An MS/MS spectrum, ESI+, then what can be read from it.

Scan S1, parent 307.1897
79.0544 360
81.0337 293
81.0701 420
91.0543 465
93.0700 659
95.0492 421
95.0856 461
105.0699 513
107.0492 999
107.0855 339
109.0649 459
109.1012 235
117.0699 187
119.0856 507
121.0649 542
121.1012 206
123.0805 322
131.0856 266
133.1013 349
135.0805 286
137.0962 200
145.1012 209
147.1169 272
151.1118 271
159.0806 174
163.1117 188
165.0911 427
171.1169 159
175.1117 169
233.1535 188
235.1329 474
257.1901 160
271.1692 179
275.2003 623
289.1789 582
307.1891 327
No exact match. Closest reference: FA 18:4+1O, CCC=CCC1C(=O)C=CC1CCCCCCCC(=O)O ([M+H-H2O]+ 275.2006), shifted by +31.9898 (+O2). That gives C18H27O4+. The scaffold is a hypothesis. RT 616 s.
Fragment ions: 79.0544 C6H7+; 81.0701 C6H9+; 91.0543 C7H7+; 93.0700 C7H9+; 95.0492 C6H7O+; 95.0856 C7H11+; 105.0699 C8H9+; 107.0492 C7H7O+; 107.0855 C8H11+; 109.0649 C7H9O+; 109.1012 C8H13+; 117.0699 C9H9+; 119.0856 C9H11+; 121.0649 C8H9O+; 121.1012 C9H13+; 123.0805 C8H11O+; 131.0856 C10H11+; 133.1013 C10H13+; 135.0805 C9H11O+; 145.1012 C11H13+; 147.1169 C11H15+; 151.1118 C10H15O+; 163.1117 C11H15O+; 165.0911 C10H13O2+; 171.1169 C13H15+; 271.1692 C18H23O2+; 289.1789 C18H25O3+; 307.1891 C18H27O4+ precursor

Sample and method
Species: Solanum lycopersicum
MS platform: Q Exactive
Study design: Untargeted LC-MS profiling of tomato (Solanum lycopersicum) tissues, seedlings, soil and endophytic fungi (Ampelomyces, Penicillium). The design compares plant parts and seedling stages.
Sample metadata: time: 1 days post planting; material: Seedling; method: Scherzo column, positive ESI, Q Exactive; extract: methanol-water (1:1)
Project: Tomato Endophyte Positive Mode
Tags: Tomato, Endophyte
